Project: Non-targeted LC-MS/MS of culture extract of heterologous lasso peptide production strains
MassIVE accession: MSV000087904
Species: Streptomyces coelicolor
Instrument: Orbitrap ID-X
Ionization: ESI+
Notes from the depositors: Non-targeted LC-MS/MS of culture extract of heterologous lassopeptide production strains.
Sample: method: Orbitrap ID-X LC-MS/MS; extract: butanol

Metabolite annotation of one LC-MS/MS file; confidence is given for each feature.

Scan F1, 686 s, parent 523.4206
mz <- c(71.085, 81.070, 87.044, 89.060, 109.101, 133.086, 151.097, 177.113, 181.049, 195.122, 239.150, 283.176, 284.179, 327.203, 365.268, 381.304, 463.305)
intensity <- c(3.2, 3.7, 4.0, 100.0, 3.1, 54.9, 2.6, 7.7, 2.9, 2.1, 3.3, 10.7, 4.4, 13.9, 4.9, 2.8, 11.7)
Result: Ion C28H59O8+, likely [M+H]+ of C28H58O8; structure open. Confidence 0.94.
Ranked candidates for C28H58O8 [M+H]+: CCCCCCCCCCCCCCOCCOCCOCCOCCOCCOCCOCCO: 0.40; CCCCCCCCCCCCC(C)OCCOCCOCCOCCOCCOCCOCCO (in silico): 0.04; not listed: 0.56
Annotated peaks: 283.176 = C12H27O7+

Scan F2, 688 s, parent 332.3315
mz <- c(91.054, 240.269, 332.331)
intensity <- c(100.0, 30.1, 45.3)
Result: Benzyl-dimethyl-tetradecylammonium, CCCCCCCCCCCCCC[N+](C)(C)Cc1ccccc1 or a close isomer (C23H42N, [M]+). Confidence 0.97.
Ranked candidates for C23H42N [M]+: Benzyl-dimethyl-tetradecylammonium, CCCCCCCCCCCCCC[N+](C)(C)Cc1ccccc1: 0.97; not listed: 0.03
Annotated peaks: 332.331 = precursor; 240.269 = C16H34N+ (loss of C7H8); 91.054 = C7H7+

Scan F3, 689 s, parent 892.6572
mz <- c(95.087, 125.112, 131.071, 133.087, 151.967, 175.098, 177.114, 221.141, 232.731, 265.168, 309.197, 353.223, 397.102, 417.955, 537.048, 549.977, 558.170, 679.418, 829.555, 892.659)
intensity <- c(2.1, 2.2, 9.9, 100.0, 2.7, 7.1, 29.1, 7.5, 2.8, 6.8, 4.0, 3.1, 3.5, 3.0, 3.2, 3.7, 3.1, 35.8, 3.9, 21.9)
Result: Unknown.

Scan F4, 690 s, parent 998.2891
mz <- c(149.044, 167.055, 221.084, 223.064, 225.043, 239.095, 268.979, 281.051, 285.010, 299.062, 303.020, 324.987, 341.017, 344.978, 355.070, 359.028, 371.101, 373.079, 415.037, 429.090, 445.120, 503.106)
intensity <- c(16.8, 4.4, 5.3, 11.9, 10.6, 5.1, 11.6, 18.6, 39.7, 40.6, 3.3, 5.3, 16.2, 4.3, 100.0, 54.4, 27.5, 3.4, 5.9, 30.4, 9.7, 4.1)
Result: Unassigned.

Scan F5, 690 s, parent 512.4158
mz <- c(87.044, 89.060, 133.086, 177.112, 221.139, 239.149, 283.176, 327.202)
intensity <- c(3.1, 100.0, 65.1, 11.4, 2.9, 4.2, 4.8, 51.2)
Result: Ion C26H58NO8+, likely [M+NH4]+ of C26H54O8; structure open. Confidence 0.96.
Ranked candidates for C26H54O8 [M+NH4]+: Dodecylheptaglycol, CCCCCCCCCCCCOCCOCCOCCOCCOCCOCCOCCO: 0.30; CCCCCCCCCCC(C)OCCOCCOCCOCCOCCOCCOCCO (in silico): 0.05; not listed: 0.65
Annotated peaks: 327.202 = C14H31O8+; 283.176 = C12H27O7+; 239.149 = C10H23O6+; 177.112 = C8H17O4+; 133.086 = C6H13O3+; 89.060 = C4H9O2+

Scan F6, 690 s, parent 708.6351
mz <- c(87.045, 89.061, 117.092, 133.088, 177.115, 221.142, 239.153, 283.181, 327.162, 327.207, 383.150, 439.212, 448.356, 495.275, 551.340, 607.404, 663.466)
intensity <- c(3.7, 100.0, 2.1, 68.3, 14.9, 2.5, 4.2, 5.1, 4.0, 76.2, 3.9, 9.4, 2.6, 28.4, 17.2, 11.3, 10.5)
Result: Unknown.

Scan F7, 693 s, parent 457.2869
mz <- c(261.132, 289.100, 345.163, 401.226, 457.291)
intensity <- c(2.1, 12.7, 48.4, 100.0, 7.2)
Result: Not annotated.

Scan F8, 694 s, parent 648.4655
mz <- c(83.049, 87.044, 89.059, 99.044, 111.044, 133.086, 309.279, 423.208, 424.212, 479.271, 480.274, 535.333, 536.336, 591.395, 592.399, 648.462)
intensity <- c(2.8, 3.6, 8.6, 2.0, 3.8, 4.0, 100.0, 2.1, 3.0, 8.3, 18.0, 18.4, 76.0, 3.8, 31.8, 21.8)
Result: No annotation.
